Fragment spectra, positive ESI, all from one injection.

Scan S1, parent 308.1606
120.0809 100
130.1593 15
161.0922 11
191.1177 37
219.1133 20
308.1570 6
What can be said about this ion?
Ion C15H22N3O4+, likely [M+H]+ of C15H21N3O4; structure open. Class: Polypeptides. Confidence 0.96. RT 1.4 min.
Chance of each structure for C15H21N3O4 [M+H]+: Phe-Ala-Ala, CC(NC(=O)C(C)NC(=O)C(N)Cc1ccccc1)C(=O)O 0.45; H-Ala-Phe-Ala-OH, CC(N)C(=O)NC(Cc1ccccc1)C(=O)NC(C)C(=O)O 0.04; not listed 0.51
Peak assignments: 120.0809 C8H10N+; 161.0922 C6H13N2O3+; 191.1177 C11H15N2O+; 219.1133 C12H15N2O2+

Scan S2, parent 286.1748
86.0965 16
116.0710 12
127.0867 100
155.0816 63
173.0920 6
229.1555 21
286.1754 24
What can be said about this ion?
Ion C13H24N3O4+, likely [M+H]+ of C13H23N3O4; structure open. Confidence 0.98. RT 1.5 min.
Chance of each structure for C13H23N3O4 [M+H]+: Gly-Pro-Leu, CC(C)CC(NC(=O)C1CCCN1C(=O)CN)C(=O)O 0.23; Gly-Pro-Ile, CCC(C)C(NC(=O)C1CCCN1C(=O)CN)C(=O)O 0.19; not listed 0.58
Peak assignments: 86.0965 C5H12N+; 116.0710 C5H10NO2+; 127.0867 C6H11N2O+; 155.0816 C7H11N2O2+; 173.0920 C7H13N2O3+; 229.1555 C11H21N2O3+; 286.1754 C13H24N3O4+ precursor

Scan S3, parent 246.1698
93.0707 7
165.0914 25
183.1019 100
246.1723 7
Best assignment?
Ion formula C12H24NO4+; adduct and structure open. Confidence 0.97. RT 1.5 min.
Peak assignments: 93.0707 C7H9+; 165.0914 C10H13O2+; 183.1019 C10H15O3+; 246.1723 C12H24NO4+ precursor

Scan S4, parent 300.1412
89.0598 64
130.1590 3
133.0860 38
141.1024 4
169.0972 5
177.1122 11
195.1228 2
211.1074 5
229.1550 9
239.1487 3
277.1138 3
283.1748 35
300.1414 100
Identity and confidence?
Ion C12H23NNaO6+, likely [M+Na]+ of C12H23NO6; structure open. Another ion of the same compound would help confirm this. Confidence 0.91. RT 1.5 min.
Peak assignments: 89.0598 C4H9O2+; 130.1590 C8H20N+; 133.0860 C6H13O3+; 177.1122 C8H17O4+; 300.1414 C12H23NNaO6+ precursor

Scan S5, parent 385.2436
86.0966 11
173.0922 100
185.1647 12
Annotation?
Ion C18H33N4O5+, likely [M+H]+ of C18H32N4O5; structure open. Confidence 0.97. RT 1.5 min.
Chance of each structure for C18H32N4O5 [M+H]+: CC(C)CC(NC(=O)C(N)C(C)C)C(=O)N1CCCC1C(=O)NCC(=O)O 0.27; CCC(C)C(NC(=O)C(N)C(C)C)C(=O)N1CCCC1C(=O)NCC(=O)O (in silico) 0.08; CC(C)CC(N)C(=O)NC(C(=O)N1CCCC1C(=O)NCC(=O)O)C(C)C (in silico) 0.03; CCC(C)C(N)C(=O)NC(C(=O)N1CCCC1C(=O)NCC(=O)O)C(C)C (in silico) 0.03; not listed 0.59
Peak assignments: 86.0966 C5H12N+; 173.0922 C7H13N2O3+; 185.1647 C10H21N2O+

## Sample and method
Organism or sample type: Amycolatopsis
MS platform: Q-Exactive
Study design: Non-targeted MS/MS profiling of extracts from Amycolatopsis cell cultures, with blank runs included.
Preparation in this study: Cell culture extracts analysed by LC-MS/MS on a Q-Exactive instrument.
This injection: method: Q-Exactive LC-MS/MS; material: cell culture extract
Title: Amycolatopsis Extracts
Keywords: Amycolatopsis, LC-MS/MS, extracts
Repository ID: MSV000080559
